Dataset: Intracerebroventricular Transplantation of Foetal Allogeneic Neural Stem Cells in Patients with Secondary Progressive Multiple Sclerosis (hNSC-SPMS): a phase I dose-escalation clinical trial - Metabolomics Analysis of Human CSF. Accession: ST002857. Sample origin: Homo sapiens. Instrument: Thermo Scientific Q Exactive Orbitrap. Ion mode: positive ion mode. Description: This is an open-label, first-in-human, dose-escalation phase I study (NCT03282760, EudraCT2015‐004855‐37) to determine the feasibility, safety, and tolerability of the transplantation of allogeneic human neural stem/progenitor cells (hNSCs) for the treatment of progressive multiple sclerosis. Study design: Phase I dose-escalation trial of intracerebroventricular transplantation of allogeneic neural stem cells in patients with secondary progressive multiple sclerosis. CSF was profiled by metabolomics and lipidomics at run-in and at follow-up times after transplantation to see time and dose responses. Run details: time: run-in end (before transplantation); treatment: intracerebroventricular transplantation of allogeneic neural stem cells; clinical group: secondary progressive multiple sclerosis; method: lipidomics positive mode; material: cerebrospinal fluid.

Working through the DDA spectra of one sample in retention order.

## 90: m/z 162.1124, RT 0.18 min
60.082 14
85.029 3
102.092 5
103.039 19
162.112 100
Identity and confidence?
The ion is C7H16NO3+. Confidence 1.00.
Peak formulas, by exact mass: m/z 162.112 C7H16NO3+ (precursor); m/z 103.039 C4H7O3+ (loss of C3H9N); m/z 102.092 C5H12NO+ (loss of C2H4O2); m/z 85.029 C4H5O2+ (loss of C3H11NO); m/z 60.082 C3H10N+

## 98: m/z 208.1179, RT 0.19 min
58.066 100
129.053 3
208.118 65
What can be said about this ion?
The ion is C8H18NO5+. Confidence 1.00.
Peak formulas, by exact mass: m/z 208.118 C8H18NO5+ (precursor); m/z 58.066 C3H8N+
Candidates for C8H17NO5 [M+H]+, with the chance of each: Miglitol, OCCN1CC(O)C(O)C(O)C1CO 35%; N-Ethylglycocyamine, CCN=CC(O)C(O)C(O)C(O)CO 9%; not listed 56%

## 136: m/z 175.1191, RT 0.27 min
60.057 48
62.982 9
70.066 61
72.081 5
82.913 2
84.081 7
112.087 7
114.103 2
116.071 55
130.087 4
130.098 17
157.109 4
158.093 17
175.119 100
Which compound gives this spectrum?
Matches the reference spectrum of Arginine. Formula C6H14N4O2, ion [M+H]+, structure C(CCNC(=N)N)C(N)C(=O)O. Compound class: Organic acids and derivatives > Carboxylic acids and derivatives.
Peak formulas, by exact mass: m/z 175.119 C6H15N4O2+ (precursor); m/z 158.093 C6H12N3O2+ (loss of NH3); m/z 157.109 C6H13N4O+ (loss of H2O); m/z 130.098 C5H12N3O+ (loss of CH3NO); m/z 116.071 C5H10NO2+ (piece *CCCC(N)C(=O)O); m/z 114.103 C5H12N3+ (loss of CH3NO2); m/z 112.087 C5H10N3+ (loss of CH5NO2); m/z 72.081 C4H10N+; m/z 70.066 C4H8N+

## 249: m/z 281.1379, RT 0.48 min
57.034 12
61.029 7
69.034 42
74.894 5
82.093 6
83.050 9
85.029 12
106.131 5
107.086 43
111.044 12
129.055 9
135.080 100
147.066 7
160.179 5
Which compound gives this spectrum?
The ion is C15H21O5+. Confidence 1.00.
Peak formulas, by exact mass: m/z 147.066 C6H11O4+; m/z 135.080 C9H11O+; m/z 129.055 C6H9O3+; m/z 111.044 C6H7O2+; m/z 107.086 C8H11+; m/z 85.029 C4H5O2+; m/z 83.050 C5H7O+; m/z 69.034 C4H5O+; m/z 61.029 C2H5O2+; m/z 57.034 C3H5O+
Candidates for C15H22O6 [M+H-H2O]+, with the chance of each: Cc1ccc(C2OC(CO)C(O)C(C(O)CO)O2)cc1C 27%; Cc1ccc(C2OCC(O)C(C(O)C(O)CO)O2)cc1C 9%; Cc1ccc(C2OCC(O)C(C(O)C(O)CO)O2)c(C)c1 7%; not listed 57%

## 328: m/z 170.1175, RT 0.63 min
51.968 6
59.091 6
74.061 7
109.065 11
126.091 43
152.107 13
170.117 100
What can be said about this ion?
The ion is C9H16NO2+. Confidence 0.99.
Peak formulas, by exact mass: m/z 170.117 C9H16NO2+ (precursor); m/z 152.107 C9H14NO+ (loss of H2O); m/z 126.091 C7H12NO+ (loss of C2H4O); m/z 109.065 C7H9O+ (loss of C2H7NO); m/z 74.061 C3H8NO+ (loss of C6H8O)

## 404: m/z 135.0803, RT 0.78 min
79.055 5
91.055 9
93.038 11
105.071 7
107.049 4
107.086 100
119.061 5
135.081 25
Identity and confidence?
The ion is C9H11O+. Class: Benzene and substituted derivatives. May be an in-source fragment. Confidence 1.00.
Peak formulas, by exact mass: m/z 135.081 C9H11O+ (precursor); m/z 107.086 C8H11+ (loss of CO); m/z 105.071 C8H9+ (loss of CH2O); m/z 91.055 C7H7+ (loss of C2H4O); m/z 79.055 C6H7+ (loss of C3H4O)

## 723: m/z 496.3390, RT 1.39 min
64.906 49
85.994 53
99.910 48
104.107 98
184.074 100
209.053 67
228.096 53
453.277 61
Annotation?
lysophosphatidylcholine; LPC 16:0; C24H50NO7P; [M+H]+.
Peak formulas, by exact mass: m/z 184.074 C5H15NO4P+; m/z 104.107 C5H14NO+

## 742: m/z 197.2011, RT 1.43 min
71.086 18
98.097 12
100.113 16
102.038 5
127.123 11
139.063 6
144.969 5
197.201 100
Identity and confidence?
The ion is C12H25N2+. Confidence 0.99.
Peak formulas, by exact mass: m/z 197.201 C12H25N2+ (precursor); m/z 127.123 C7H15N2+ (loss of C5H10); m/z 100.113 C6H14N+ (loss of C6H11N); m/z 98.097 C6H12N+ (loss of C6H13N); m/z 71.086 C5H11+
